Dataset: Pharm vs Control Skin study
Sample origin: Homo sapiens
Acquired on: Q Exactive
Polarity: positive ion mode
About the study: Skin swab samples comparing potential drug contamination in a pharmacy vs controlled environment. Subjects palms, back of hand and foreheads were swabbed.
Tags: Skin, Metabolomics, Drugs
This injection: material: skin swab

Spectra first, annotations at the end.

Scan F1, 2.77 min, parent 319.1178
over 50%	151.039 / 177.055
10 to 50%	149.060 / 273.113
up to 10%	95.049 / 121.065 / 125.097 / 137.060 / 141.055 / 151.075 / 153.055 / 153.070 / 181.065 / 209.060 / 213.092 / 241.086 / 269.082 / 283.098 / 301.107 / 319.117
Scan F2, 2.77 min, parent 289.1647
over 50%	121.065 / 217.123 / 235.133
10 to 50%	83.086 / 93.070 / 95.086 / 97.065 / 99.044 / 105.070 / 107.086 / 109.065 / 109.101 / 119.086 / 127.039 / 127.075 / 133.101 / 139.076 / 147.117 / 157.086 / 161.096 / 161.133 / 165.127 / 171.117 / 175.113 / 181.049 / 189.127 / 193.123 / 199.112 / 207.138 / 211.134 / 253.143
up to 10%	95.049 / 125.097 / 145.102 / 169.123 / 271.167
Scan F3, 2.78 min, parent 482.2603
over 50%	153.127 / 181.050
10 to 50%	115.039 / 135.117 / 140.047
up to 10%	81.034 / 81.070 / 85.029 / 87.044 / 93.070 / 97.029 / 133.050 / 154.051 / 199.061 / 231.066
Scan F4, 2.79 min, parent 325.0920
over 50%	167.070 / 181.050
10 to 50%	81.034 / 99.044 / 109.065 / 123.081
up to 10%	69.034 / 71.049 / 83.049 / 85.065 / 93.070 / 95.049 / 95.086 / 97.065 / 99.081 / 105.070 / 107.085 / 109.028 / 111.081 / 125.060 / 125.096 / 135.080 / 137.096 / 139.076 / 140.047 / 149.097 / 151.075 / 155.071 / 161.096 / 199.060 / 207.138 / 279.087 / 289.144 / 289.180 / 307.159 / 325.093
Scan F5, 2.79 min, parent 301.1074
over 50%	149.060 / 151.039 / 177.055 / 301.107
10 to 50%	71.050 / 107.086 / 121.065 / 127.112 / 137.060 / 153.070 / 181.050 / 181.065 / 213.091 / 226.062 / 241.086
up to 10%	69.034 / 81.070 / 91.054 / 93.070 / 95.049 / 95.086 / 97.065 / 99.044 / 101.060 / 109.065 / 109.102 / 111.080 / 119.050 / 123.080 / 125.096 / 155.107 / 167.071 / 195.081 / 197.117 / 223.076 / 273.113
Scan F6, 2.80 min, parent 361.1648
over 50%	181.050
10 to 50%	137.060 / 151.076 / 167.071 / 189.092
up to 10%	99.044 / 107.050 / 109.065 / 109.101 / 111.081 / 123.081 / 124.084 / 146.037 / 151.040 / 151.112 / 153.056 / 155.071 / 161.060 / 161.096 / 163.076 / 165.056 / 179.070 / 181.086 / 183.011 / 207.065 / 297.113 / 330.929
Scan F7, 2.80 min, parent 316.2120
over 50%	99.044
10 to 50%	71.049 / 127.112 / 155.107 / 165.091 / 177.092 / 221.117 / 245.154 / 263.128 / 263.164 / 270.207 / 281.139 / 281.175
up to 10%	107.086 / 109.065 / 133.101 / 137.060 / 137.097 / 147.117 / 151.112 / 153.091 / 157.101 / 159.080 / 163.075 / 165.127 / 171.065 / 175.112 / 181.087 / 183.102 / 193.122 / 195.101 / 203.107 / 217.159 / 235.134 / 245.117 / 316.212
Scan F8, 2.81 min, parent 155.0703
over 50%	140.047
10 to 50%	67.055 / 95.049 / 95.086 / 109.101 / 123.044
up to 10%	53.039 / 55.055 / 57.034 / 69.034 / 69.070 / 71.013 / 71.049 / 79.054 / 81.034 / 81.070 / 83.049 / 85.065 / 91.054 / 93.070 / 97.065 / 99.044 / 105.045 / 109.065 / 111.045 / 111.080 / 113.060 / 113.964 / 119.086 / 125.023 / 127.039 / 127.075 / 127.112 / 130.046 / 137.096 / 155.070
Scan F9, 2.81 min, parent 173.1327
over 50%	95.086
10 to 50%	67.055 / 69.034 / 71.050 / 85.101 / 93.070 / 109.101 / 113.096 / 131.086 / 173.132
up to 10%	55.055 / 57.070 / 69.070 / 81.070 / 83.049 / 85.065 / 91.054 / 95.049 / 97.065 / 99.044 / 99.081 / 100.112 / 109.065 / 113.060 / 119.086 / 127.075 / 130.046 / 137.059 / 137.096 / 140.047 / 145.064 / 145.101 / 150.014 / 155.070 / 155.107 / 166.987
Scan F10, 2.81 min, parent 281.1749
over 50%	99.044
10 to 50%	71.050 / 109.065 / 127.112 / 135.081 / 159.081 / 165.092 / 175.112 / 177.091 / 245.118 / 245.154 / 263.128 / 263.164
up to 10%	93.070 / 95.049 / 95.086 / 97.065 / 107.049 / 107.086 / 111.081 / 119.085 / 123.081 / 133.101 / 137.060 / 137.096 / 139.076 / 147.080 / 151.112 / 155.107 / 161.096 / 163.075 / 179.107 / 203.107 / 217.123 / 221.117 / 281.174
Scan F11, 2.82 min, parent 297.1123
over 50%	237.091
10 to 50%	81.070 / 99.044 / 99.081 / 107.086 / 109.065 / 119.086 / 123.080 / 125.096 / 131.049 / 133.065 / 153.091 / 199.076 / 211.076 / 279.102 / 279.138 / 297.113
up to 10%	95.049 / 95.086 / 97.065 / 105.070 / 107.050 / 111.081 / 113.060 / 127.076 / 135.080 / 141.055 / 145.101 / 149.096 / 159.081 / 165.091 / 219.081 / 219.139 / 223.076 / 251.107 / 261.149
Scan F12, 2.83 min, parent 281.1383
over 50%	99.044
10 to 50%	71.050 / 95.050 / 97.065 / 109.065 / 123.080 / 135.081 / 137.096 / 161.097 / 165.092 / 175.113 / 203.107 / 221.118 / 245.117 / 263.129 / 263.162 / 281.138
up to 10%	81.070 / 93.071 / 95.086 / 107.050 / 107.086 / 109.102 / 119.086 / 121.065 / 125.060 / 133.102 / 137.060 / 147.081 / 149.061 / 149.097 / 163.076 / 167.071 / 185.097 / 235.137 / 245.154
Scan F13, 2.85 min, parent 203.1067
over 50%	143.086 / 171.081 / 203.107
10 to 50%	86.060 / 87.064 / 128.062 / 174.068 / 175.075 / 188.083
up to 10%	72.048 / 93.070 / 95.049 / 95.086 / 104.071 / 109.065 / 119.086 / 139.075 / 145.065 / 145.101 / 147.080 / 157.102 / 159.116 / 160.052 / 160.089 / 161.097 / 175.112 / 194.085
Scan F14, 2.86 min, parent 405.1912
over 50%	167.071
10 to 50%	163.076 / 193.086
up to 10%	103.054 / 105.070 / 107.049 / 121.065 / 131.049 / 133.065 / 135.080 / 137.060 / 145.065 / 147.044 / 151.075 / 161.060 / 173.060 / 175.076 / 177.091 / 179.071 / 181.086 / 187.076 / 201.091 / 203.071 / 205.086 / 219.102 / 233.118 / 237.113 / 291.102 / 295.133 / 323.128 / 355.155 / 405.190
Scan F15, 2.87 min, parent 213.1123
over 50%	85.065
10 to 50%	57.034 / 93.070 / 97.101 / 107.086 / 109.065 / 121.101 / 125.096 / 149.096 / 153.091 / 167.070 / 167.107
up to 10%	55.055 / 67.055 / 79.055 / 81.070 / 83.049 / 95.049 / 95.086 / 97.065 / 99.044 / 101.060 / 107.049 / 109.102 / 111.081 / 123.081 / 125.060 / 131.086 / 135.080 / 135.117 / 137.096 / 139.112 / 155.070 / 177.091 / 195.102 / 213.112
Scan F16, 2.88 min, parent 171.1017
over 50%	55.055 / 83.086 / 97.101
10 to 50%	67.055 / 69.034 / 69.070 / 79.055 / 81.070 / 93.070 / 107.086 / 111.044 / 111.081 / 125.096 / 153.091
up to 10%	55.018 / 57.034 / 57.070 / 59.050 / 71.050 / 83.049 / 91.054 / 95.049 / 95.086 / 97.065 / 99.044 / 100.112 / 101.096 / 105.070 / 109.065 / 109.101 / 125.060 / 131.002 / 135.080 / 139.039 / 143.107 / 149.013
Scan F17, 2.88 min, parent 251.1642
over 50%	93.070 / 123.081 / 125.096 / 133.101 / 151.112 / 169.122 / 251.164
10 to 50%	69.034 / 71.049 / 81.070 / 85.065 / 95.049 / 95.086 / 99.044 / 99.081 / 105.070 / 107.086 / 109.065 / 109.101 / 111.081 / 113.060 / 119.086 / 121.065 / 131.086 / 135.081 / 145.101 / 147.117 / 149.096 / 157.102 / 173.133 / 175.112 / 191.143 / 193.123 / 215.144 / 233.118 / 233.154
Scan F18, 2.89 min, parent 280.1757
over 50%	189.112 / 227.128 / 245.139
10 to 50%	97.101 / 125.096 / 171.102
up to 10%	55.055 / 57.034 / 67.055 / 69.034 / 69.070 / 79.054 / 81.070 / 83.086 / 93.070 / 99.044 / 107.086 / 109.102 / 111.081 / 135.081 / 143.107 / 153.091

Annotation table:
F1 (319.1178): Ion C17H19O6+, likely [M+H]+ of C17H18O6; structure open.
Chance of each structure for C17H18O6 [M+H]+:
COc1cc(C(=O)C(CO)c2ccc(O)c(OC)c2)ccc1O (41%)
Erone, COc1cc(C(=O)C(CO)Oc2ccccc2OC)ccc1O (18%)
COc1ccc(C(=O)C(O)Cc2ccc(O)c(OC)c2)c(O)c1 (7%)
COc1ccc(O)c(C(=O)C(CO)c2ccc(OC)c(O)c2)c1 (4%)
something else (30%)
F2 (289.1647): Ion C14H25O6+, likely [M+H]+ of C14H24O6; structure open.
Chance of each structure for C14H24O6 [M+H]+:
3,10-dihydroxy-4,9-dimethyldodec-6-enedioic acid, CC(CC=CCC(C)C(O)CC(=O)O)C(O)CC(=O)O (30%)
something else (70%)
F3 (482.2603): Main product ions: 181.050 C9H9O4+, 153.127 C10H17O+. Ion C21H40NO11+, likely [M+NH4]+ of C21H36O11; structure open. Estimated probability 0.99.
F4 (325.0920): Composition C15H17O8+; not identified further.
Chance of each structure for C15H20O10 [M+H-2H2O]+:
COc1cc(C(=O)OCC2OC(O)C(O)C(O)C2O)cc(OC)c1O (11%)
Benzoic acid + 1O, 2MeO, O-Hex, COc1cc(C(=O)OC2OC(CO)C(O)C(O)C2O)cc(OC)c1O (4%)
something else (85%)
F5 (301.1074): Composition C17H17O5+; not identified further.
F6 (361.1648): Assigned ions: 189.092 C12H13O2+, 181.086 C10H13O3+, 181.050 C9H9O4+, 167.071 C9H11O3+, 151.076 C9H11O2+, 137.060 C8H9O2+. Ion C20H25O6+, likely [M+H]+ of C20H24O6; structure open. Estimated probability 0.93.
F7 (316.2120): Fragments: 281.175 C16H25O4+, 263.164 C16H23O3+, 245.154 C16H21O2+, 99.044 C5H7O2+. Composition C16H30NO5+; not identified further. Estimated probability 0.92.
F8 (155.0703): Fragments: 123.044 C7H7O2+, 95.049 C6H7O+, 81.070 C6H9+, 67.055 C5H7+. Composition C8H11O3+; not identified further. May be an in-source fragment. Estimated probability 1.00.
F9 (173.1327): Composition C13H17+; not identified further.
F10 (281.1749): Composition C16H25O4+; not identified further.
F11 (297.1123): Fragments: 279.102 C18H15O3+, 237.091 C16H13O2+, 133.065 C9H9O+, 99.044 C5H7O2+. Composition C18H17O4+; not identified further. May be an in-source fragment. Estimated probability 0.99.
F12 (281.1383): Composition C15H21O5+; not identified further.
Chance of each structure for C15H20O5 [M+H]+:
Phaseic acid, CC(C=CC1(O)C2(C)COC1(C)CC(=O)C2)=CC(=O)O (12%)
something else (88%)
F13 (203.1067): Fragments: 171.081 C12H11O+, 143.086 C11H11+. Composition C13H15O2+; not identified further. Estimated probability 0.99.
F14 (405.1912): Composition C22H29O7+; not identified further.
F15 (213.1123): Peaks explained: 167.107 C10H15O2+, 125.096 C8H13O+, 85.065 C5H9O+. Ion C11H17O4+, likely [M+H]+ of C11H16O4; structure open. Estimated probability 0.78.
F16 (171.1017): Composition C9H15O3+; not identified further. Class: Lactones.
F17 (251.1642): Composition C15H23O3+; not identified further.
F18 (280.1757): Ion C12H26NO6+, likely [M+NH4]+ of C12H22O6; structure open. Estimated probability 1.00.
